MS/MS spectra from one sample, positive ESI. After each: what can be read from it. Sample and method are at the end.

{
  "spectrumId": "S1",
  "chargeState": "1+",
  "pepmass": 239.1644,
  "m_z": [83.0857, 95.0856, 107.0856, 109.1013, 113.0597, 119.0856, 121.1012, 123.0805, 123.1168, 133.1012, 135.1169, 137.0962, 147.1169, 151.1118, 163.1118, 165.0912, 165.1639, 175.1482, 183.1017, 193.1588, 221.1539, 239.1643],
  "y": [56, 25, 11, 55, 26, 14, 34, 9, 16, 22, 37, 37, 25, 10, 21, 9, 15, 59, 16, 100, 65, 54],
  "annotation": ["C6H11+", "C7H11+", "C8H11+", "C8H13+", "C6H9O2+", "C9H11+", "", "C8H11O+", "", "C10H13+", "", "C9H13O+", "C11H15+ loss of C3H8O3", "", "C11H15O+ loss of C3H8O2", "C10H13O2+ loss of C4H10O", "C12H21+ loss of C2H2O3", "C13H19+ loss of CH2O2 + H2O", "C10H15O3+ loss of C4H8", "C13H21O+ loss of CH2O2", "C14H21O2+ loss of H2O", "C14H23O3+ precursor"]
}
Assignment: The ion is C14H23O3+. (p = 1.00). It comes off at 8.4 min.

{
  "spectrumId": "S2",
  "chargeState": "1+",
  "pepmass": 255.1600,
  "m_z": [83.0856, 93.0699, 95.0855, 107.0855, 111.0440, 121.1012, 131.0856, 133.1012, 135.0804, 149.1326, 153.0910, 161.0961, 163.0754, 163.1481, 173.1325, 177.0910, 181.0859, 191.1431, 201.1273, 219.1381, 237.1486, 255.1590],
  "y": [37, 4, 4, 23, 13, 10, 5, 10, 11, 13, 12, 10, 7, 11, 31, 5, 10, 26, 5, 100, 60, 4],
  "annotation": ["C6H11+", "C7H9+", "", "C8H11+", "C6H7O2+", "", "C10H11+", "C10H13+", "C9H11O+", "C11H17+", "C9H13O2+", "C11H13O+ loss of C3H10O3", "", "C12H19+ loss of C2H4O4", "C13H17+ loss of CH6O4", "C11H13O2+ loss of C3H10O2", "C10H13O3+ loss of C4H10O", "C13H19O+ loss of CH2O2 + H2O", "C14H17O+ loss of 3 H2O", "C14H19O2+ loss of 2 H2O", "C14H21O3+ loss of H2O", "C14H23O4+ precursor"]
}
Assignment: Likely formula C14H22O4 ([M+H]+, ion C14H23O4+). (p = 0.91). It comes off at 8.3 min.

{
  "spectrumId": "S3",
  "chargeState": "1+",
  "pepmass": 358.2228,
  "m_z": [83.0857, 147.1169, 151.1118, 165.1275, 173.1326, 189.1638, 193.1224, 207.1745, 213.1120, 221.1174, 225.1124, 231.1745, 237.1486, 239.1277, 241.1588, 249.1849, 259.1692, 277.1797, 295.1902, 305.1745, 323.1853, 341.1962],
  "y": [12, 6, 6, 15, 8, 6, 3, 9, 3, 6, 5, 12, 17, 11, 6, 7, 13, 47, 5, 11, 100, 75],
  "annotation": ["C6H11+", "C11H15+", "", "C11H17O+", "C13H17+", "C14H21+", "", "C14H23O+", "", "", "C12H17O4+", "C16H23O+", "C14H21O3+", "C13H19O4+", "C17H21O+", "C16H25O2+", "C17H23O2+ loss of CH9NO4", "C17H25O3+ loss of CH7NO3", "C17H27O4+ loss of CH5NO2", "C18H25O4+ loss of 2 H2O + NH3", "C18H27O5+ loss of H2O + NH3", "C18H29O6+ loss of NH3"]
}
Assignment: Likely formula C18H28O6 ([M+NH4]+, ion C18H32NO6+). (p = 0.98). It comes off at 8.5 min.

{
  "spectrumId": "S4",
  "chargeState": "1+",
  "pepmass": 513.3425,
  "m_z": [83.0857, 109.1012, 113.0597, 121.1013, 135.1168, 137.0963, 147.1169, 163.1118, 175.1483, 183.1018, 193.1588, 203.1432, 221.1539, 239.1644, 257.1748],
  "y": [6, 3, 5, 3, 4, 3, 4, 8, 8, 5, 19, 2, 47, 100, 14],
  "annotation": ["C6H11+", "", "C6H9O2+", "", "", "", "", "C11H15O+", "C13H19+", "C10H15O3+", "C13H21O+", "", "C14H21O2+", "C14H23O3+", "C14H25O4+"]
}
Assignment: The ion is C28H49O8+. (p = 0.97). It comes off at 8.3 min.

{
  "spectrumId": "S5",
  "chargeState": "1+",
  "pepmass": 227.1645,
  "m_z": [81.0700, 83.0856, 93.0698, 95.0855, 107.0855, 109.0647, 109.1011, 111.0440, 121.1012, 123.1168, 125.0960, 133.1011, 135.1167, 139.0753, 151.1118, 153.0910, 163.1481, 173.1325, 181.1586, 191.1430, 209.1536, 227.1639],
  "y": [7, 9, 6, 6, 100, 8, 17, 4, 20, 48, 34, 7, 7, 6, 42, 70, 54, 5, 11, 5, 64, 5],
  "annotation": ["C6H9+", "C6H11+", "C7H9+", "C7H11+", "C8H11+", "C7H9O+", "C8H13+", "C6H7O2+", "", "", "C8H13O+", "C10H13+ loss of C3H10O3", "", "C8H11O2+ loss of C5H12O", "", "C9H13O2+ loss of C4H10O", "C12H19+ loss of CH2O2 + H2O", "C13H17+ loss of 3 H2O", "C12H21O+ loss of CH2O2", "C13H19O+ loss of 2 H2O", "C13H21O2+ loss of H2O", "C13H23O3+ precursor"]
}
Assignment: Likely formula C13H22O3 ([M+H]+, ion C13H23O3+). (p = 0.85). It comes off at 8.5 min.

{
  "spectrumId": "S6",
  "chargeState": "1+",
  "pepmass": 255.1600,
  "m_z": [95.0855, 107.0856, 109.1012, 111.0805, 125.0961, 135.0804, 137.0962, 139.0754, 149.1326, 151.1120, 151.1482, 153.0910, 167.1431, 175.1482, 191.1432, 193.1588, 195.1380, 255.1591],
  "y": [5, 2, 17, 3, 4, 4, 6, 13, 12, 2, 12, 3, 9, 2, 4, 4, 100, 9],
  "annotation": ["C7H11+", "", "C8H13+", "", "C8H13O+", "", "C9H13O+", "C8H11O2+", "C11H17+", "", "C11H19+", "", "C11H19O+ loss of C3H4O3", "", "C13H19O+ loss of CH2O2 + H2O", "", "C12H19O2+ loss of C2H4O2", "C14H23O4+ precursor"]
}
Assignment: Likely formula C14H22O4 ([M+H]+, ion C14H23O4+). (p = 0.91). It comes off at 8.4 min.

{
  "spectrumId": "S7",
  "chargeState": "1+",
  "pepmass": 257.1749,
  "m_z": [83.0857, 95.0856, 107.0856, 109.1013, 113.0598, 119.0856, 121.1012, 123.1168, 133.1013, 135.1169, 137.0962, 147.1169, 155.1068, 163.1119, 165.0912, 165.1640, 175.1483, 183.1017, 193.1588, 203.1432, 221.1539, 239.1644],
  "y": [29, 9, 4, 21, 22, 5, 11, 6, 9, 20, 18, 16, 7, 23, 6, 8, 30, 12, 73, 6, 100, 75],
  "annotation": ["C6H11+", "C7H11+", "C8H11+", "C8H13+", "C6H9O2+", "C9H11+", "", "", "C10H13+", "", "C9H13O+", "C11H15+", "C9H15O2+", "C11H15O+ loss of C3H10O3", "", "C12H21+ loss of C2H4O4", "C13H19+ loss of CH6O4", "C10H15O3+ loss of C4H10O", "C13H21O+ loss of CH2O2 + H2O", "C14H19O+ loss of 3 H2O", "C14H21O2+ loss of 2 H2O", "C14H23O3+ loss of H2O"]
}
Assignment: The ion is C14H25O4+. Likely class: Fatty Acyls. (p = 1.00). It comes off at 8.5 min.

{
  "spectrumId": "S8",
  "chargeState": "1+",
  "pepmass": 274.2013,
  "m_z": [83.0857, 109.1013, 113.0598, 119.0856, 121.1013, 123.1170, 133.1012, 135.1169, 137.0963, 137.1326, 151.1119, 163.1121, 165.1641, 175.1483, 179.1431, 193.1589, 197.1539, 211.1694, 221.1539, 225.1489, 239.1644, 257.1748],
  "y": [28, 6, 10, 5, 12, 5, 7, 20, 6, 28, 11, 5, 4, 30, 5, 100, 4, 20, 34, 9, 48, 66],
  "annotation": ["C6H11+", "C8H13+", "C6H9O2+", "C9H11+", "", "", "C10H13+", "", "C9H13O+", "C10H17+", "", "C11H15O+", "C12H21+", "C13H19+ loss of CH9NO4", "C12H19O+ loss of C2H9NO3", "C13H21O+ loss of CH7NO3", "C12H21O2+ loss of C2H7NO2", "C13H23O2+ loss of CH5NO2", "C14H21O2+ loss of 2 H2O + NH3", "C13H21O3+ loss of CH7NO", "C14H23O3+ loss of H2O + NH3", "C14H25O4+ loss of NH3"]
}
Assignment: Likely formula C14H24O4 ([M+NH4]+, ion C14H28NO4+). (p = 0.98). It comes off at 8.4 min.

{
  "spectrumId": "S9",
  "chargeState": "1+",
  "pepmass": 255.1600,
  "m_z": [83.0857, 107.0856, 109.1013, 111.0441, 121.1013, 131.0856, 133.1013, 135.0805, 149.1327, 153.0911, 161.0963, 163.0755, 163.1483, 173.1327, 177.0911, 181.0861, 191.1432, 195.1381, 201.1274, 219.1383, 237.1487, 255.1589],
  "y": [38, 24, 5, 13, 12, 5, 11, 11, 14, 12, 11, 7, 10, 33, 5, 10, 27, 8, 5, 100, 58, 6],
  "annotation": ["C6H11+", "C8H11+", "C8H13+", "C6H7O2+", "", "C10H11+", "C10H13+", "C9H11O+", "C11H17+", "C9H13O2+", "C11H13O+ loss of C3H10O3", "", "C12H19+ loss of C2H4O4", "C13H17+ loss of CH6O4", "C11H13O2+ loss of C3H10O2", "C10H13O3+ loss of C4H10O", "C13H19O+ loss of CH2O2 + H2O", "C12H19O2+ loss of C2H4O2", "C14H17O+ loss of 3 H2O", "C14H19O2+ loss of 2 H2O", "C14H21O3+ loss of H2O", "C14H23O4+ precursor"]
}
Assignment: The ion is C14H23O4+. (p = 1.00). It comes off at 8.5 min.

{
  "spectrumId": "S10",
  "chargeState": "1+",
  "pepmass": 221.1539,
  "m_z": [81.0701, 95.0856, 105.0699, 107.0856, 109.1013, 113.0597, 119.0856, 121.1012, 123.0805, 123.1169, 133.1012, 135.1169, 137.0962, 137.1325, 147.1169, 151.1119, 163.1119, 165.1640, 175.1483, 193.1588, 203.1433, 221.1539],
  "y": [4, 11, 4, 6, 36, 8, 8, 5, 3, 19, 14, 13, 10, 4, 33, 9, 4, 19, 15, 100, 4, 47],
  "annotation": ["", "C7H11+", "C8H9+", "C8H11+", "C8H13+", "C6H9O2+", "C9H11+", "", "", "", "C10H13+ loss of C4H8O2", "", "C9H13O+ loss of C5H8O", "", "C11H15+ loss of C3H6O2", "", "C11H15O+ loss of C3H6O", "C12H21+ loss of C2O2", "C13H19+ loss of CH2O2", "C13H21O+ loss of CO", "", "C14H21O2+ precursor"]
}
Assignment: The ion is C14H21O2+. (p = 1.00). It comes off at 8.4 min.

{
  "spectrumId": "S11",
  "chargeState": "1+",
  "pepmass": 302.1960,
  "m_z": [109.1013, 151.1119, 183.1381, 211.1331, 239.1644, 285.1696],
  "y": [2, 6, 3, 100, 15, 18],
  "annotation": ["", "", "", "C12H19O3+ loss of C3H9NO2", "C14H23O3+ loss of CH5NO2", "C15H25O5+ loss of NH3"]
}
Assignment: Likely formula C15H24O5 ([M+NH4]+, ion C15H28NO5+). (p = 0.95). It comes off at 8.5 min.

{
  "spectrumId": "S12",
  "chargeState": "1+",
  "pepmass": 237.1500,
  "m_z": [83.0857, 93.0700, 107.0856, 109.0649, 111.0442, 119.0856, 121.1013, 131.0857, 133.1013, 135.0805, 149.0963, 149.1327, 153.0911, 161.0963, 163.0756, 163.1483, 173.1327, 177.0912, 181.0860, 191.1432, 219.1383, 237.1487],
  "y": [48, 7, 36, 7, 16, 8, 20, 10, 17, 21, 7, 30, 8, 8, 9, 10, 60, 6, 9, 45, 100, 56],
  "annotation": ["C6H11+", "C7H9+", "C8H11+", "C7H9O+", "C6H7O2+", "C9H11+", "", "C10H11+", "C10H13+", "C9H11O+", "C10H13O+ loss of C4H8O2", "C11H17+ loss of C3H4O3", "C9H13O2+ loss of C5H8O", "C11H13O+ loss of C3H8O2", "C10H11O2+ loss of C4H10O", "C12H19+ loss of C2H2O3", "C13H17+ loss of CH2O2 + H2O", "C11H13O2+ loss of C3H8O", "C10H13O3+ loss of C4H8", "C13H19O+ loss of CH2O2", "C14H19O2+ loss of H2O", "C14H21O3+ precursor"]
}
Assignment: The ion is C14H21O3+. (p = 1.00). It comes off at 8.6 min.

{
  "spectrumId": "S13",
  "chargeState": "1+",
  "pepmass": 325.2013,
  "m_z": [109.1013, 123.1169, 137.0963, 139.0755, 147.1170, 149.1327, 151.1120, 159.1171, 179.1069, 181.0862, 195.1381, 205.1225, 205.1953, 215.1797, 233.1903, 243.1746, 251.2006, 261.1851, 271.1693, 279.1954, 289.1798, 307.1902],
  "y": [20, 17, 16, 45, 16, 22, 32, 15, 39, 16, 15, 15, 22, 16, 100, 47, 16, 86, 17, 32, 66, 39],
  "annotation": ["C8H13+", "", "C9H13O+", "C8H11O2+", "C11H15+", "C11H17+", "", "C12H15+", "C11H15O2+", "C10H13O3+", "C12H19O2+", "C13H17O2+", "C15H25+", "C16H23+", "C16H25O+ loss of C2H4O4", "C17H23O+ loss of CH6O4", "C16H27O2+ loss of C2H2O3", "C17H25O2+ loss of CH2O2 + H2O", "C18H23O2+ loss of 3 H2O", "C17H27O3+ loss of CH2O2", "C18H25O3+ loss of 2 H2O", "C18H27O4+ loss of H2O"]
}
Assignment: The ion is C18H29O5+. (p = 1.00). It comes off at 8.3 min.

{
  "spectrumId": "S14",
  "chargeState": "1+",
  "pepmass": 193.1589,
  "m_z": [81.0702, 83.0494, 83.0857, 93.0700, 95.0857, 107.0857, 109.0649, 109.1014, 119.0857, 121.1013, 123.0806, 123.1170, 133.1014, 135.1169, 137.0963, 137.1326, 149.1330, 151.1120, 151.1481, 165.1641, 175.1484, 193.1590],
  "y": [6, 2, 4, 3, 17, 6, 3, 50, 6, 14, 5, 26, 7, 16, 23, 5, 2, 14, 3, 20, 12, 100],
  "annotation": ["C6H9+", "C5H7O+", "C6H11+", "C7H9+", "C7H11+ loss of C6H10O", "C8H11+ loss of C5H10O", "C7H9O+ loss of C6H12", "C8H13+ loss of C5H8O", "C9H11+ loss of C4H10O", "", "C8H11O+ loss of C5H10", "", "C10H13+ loss of C3H8O", "", "C9H13O+ loss of C4H8", "C10H17+ loss of C3H4O", "C11H17+ loss of C2H4O", "", "C11H19+ loss of C2H2O", "C12H21+ loss of CO", "C13H19+ loss of H2O", "C13H21O+ precursor"]
}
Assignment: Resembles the [M+H-H2O]+ spectrum of 3-(2-methylpropyl)-3a,4,5,6-tetrahydro-2-benzofuran-1(3h)-one (CC(C)CC1OC(=O)C2=CCCCC21, m/z 177.1274); the precursor differs by +CH4. Ion formula C13H21O+. The link is tentative. It comes off at 8.3 min.

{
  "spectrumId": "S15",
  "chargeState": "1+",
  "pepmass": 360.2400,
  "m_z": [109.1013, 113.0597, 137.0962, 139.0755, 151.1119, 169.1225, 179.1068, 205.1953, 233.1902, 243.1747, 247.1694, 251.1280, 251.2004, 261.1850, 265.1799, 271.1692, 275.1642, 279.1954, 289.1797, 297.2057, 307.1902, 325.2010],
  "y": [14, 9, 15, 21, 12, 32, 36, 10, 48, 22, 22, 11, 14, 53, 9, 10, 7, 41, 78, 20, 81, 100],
  "annotation": ["C8H13+", "C6H9O2+", "C9H13O+", "C8H11O2+", "", "C10H17O2+", "C11H15O2+", "C15H25+", "C16H25O+", "C17H23O+", "C16H23O2+", "", "C16H27O2+", "C17H25O2+ loss of CH9NO4", "C16H25O3+ loss of C2H9NO3", "C18H23O2+ loss of H11NO4", "C17H23O3+ loss of CH11NO3", "C17H27O3+ loss of CH7NO3", "C18H25O3+ loss of H9NO3", "C17H29O4+ loss of CH5NO2", "C18H27O4+ loss of 2 H2O + NH3", "C18H29O5+ loss of H2O + NH3"]
}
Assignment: Likely formula C18H30O6 ([M+NH4]+, ion C18H34NO6+). (p = 0.95). It comes off at 8.3 min.

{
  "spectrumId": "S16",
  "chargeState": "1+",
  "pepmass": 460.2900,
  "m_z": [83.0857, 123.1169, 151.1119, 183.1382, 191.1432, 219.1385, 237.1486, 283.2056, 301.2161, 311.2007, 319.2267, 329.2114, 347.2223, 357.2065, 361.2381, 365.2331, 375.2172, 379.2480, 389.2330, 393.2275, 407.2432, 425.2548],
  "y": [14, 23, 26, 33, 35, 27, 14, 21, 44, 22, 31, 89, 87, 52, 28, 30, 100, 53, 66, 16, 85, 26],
  "annotation": ["C6H11+", "", "", "C11H19O2+", "C13H19O+", "C14H19O2+", "C14H21O3+", "C20H27O+", "C20H29O2+", "C21H27O2+", "C20H31O3+", "C21H29O3+", "C21H31O4+", "C22H29O4+", "C22H33O4+ loss of CH9NO4", "C21H33O5+ loss of C2H9NO3", "C22H31O5+ loss of CH11NO3", "C22H35O5+ loss of CH7NO3", "C23H33O5+ loss of H9NO3", "C22H33O6+ loss of CH9NO2", "C23H35O6+ loss of 2 H2O + NH3", "C23H37O7+ loss of H2O + NH3"]
}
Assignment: Likely formula C23H38O8 ([M+NH4]+, ion C23H42NO8+). (p = 0.99). It comes off at 8.5 min.

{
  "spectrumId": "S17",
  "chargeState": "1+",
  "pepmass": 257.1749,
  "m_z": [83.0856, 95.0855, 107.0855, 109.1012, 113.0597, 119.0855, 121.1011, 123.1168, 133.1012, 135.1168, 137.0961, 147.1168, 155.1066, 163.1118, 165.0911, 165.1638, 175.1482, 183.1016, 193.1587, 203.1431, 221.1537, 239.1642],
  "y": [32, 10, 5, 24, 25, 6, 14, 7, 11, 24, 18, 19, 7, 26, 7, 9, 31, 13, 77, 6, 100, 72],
  "annotation": ["C6H11+", "C7H11+", "C8H11+", "C8H13+", "C6H9O2+", "C9H11+", "", "", "C10H13+", "", "C9H13O+", "C11H15+", "C9H15O2+", "C11H15O+ loss of C3H10O3", "", "C12H21+ loss of C2H4O4", "C13H19+ loss of CH6O4", "C10H15O3+ loss of C4H10O", "C13H21O+ loss of CH2O2 + H2O", "C14H19O+ loss of 3 H2O", "C14H21O2+ loss of 2 H2O", "C14H23O3+ loss of H2O"]
}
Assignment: The ion is C14H25O4+. Likely class: Fatty Acyls. (p = 1.00). It comes off at 8.3 min.

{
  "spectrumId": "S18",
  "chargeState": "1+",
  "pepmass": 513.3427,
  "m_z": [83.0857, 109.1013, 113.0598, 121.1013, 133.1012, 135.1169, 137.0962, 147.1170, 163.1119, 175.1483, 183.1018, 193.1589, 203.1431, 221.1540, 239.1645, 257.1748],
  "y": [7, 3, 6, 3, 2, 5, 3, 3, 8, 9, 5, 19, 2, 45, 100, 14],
  "annotation": ["C6H11+", "", "C6H9O2+", "", "", "", "", "", "C11H15O+", "C13H19+", "C10H15O3+", "C13H21O+", "", "C14H21O2+", "C14H23O3+", "C14H25O4+"]
}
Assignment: The ion is C28H49O8+. (p = 0.97). It comes off at 8.5 min.

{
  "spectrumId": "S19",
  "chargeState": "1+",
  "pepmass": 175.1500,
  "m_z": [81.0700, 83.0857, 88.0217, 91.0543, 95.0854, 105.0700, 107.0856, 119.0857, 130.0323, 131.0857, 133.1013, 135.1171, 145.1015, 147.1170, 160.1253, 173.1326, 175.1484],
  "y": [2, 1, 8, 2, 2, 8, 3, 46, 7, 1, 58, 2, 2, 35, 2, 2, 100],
  "annotation": ["C6H9+ loss of C7H10", "", "", "", "", "C8H9+ loss of C5H10", "C8H11+ loss of C5H8", "C9H11+ loss of C4H8", "", "", "C10H13+ loss of C3H6", "", "", "C11H15+ loss of C2H4", "", "", "C13H19+ precursor"]
}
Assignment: The ion is C13H19+. (p = 0.91). It comes off at 8.3 min.

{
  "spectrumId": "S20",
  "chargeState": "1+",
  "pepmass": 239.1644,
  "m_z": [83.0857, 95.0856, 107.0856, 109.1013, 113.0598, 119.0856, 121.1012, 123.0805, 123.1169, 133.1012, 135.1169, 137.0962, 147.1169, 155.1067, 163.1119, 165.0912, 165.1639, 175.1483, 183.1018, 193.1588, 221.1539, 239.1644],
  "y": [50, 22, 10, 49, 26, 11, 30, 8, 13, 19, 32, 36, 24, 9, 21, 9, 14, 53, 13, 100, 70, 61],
  "annotation": ["C6H11+", "C7H11+", "C8H11+", "C8H13+", "C6H9O2+", "C9H11+", "", "C8H11O+", "", "C10H13+", "", "C9H13O+", "C11H15+ loss of C3H8O3", "C9H15O2+ loss of C5H8O", "C11H15O+ loss of C3H8O2", "C10H13O2+ loss of C4H10O", "C12H21+ loss of C2H2O3", "C13H19+ loss of CH2O2 + H2O", "C10H15O3+ loss of C4H8", "C13H21O+ loss of CH2O2", "C14H21O2+ loss of H2O", "C14H23O3+ precursor"]
}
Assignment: The ion is C14H23O3+. (p = 1.00). It comes off at 8.5 min.

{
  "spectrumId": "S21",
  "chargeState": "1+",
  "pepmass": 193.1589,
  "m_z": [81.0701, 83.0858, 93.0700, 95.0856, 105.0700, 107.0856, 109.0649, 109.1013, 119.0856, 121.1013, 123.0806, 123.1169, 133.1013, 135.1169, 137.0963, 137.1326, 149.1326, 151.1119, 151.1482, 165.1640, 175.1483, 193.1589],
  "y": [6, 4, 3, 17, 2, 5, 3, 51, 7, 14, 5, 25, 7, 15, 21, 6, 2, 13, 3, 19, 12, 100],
  "annotation": ["C6H9+", "C6H11+", "C7H9+", "C7H11+ loss of C6H10O", "C8H9+ loss of C5H12O", "C8H11+ loss of C5H10O", "C7H9O+ loss of C6H12", "C8H13+ loss of C5H8O", "C9H11+ loss of C4H10O", "", "C8H11O+ loss of C5H10", "", "C10H13+ loss of C3H8O", "", "C9H13O+ loss of C4H8", "C10H17+ loss of C3H4O", "C11H17+ loss of C2H4O", "", "C11H19+ loss of C2H2O", "C12H21+ loss of CO", "C13H19+ loss of H2O", "C13H21O+ precursor"]
}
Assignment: Level 3: related to the [M+H-H2O]+ ion of 3-(2-methylpropyl)-3a,4,5,6-tetrahydro-2-benzofuran-1(3h)-one, CC(C)CC1OC(=O)C2=CCCCC21, with +CH4 (+16.0313 Da). That gives C13H21O+. The link is tentative. May be an in-source fragment of S18. It comes off at 8.4 min.

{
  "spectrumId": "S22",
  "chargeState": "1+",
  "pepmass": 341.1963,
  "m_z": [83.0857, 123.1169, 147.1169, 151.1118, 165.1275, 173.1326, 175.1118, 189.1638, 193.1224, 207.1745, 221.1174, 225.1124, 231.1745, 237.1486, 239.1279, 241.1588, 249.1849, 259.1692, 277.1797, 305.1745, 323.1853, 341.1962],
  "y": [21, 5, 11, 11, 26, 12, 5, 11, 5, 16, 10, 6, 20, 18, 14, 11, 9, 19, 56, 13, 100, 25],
  "annotation": ["C6H11+", "", "C11H15+", "", "C11H17O+", "C13H17+", "C12H15O+", "C14H21+", "C12H17O2+", "C14H23O+", "C13H17O3+", "C12H17O4+", "C16H23O+", "C14H21O3+", "C13H19O4+", "C17H21O+", "C16H25O2+ loss of C2H4O4", "C17H23O2+ loss of CH6O4", "C17H25O3+ loss of CH2O2 + H2O", "C18H25O4+ loss of 2 H2O", "C18H27O5+ loss of H2O", "C18H29O6+ precursor"]
}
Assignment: The ion is C18H29O6+. (p = 0.97). It comes off at 8.5 min.

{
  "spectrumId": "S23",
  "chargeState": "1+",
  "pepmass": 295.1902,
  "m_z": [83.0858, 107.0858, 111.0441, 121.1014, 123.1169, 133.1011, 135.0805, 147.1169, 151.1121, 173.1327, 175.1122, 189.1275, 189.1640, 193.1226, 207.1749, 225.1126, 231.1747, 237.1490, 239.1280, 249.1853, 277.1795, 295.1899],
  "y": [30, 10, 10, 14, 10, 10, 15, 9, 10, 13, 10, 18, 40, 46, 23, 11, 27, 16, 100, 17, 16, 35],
  "annotation": ["C6H11+", "C8H11+", "C6H7O2+", "", "", "C10H13+", "C9H11O+", "C11H15+", "", "C13H17+", "C12H15O+", "C13H17O+", "C14H21+", "C12H17O2+", "C14H23O+ loss of C3H4O3", "C12H17O4+ loss of C5H10", "C16H23O+ loss of CH2O2 + H2O", "C14H21O3+ loss of C3H6O", "C13H19O4+ loss of C4H8", "C16H25O2+ loss of CH2O2", "C17H25O3+ loss of H2O", "C17H27O4+ precursor"]
}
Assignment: Likely formula C17H26O4 ([M+H]+, ion C17H27O4+). (p = 0.88). It comes off at 8.4 min.

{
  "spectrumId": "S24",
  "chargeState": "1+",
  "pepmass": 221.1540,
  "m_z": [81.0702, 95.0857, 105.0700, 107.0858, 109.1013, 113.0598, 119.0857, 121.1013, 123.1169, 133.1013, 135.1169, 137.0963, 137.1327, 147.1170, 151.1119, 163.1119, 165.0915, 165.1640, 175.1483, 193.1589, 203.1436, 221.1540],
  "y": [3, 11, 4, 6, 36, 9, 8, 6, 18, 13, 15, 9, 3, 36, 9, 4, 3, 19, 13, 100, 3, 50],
  "annotation": ["", "C7H11+", "", "C8H11+", "C8H13+", "C6H9O2+", "C9H11+", "", "", "C10H13+ loss of C4H8O2", "", "C9H13O+ loss of C5H8O", "", "C11H15+ loss of C3H6O2", "", "C11H15O+ loss of C3H6O", "", "C12H21+ loss of C2O2", "C13H19+ loss of CH2O2", "C13H21O+ loss of CO", "", "C14H21O2+ precursor"]
}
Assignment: The ion is C14H21O2+. (p = 1.00). It comes off at 8.5 min.

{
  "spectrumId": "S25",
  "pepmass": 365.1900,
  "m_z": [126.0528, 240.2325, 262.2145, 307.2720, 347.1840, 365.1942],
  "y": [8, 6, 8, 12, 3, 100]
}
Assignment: Unassigned. It comes off at 8.5 min.

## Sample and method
Source given for the study: environmental samples
Instrument: Q Exactive
Preparation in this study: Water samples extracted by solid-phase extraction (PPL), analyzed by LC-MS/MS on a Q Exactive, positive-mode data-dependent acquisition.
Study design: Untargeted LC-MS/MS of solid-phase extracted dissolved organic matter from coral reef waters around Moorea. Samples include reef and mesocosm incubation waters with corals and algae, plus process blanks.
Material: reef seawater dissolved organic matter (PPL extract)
Extract: solid-phase extraction (PPL)
Setting: coral reef, Moorea
Dataset: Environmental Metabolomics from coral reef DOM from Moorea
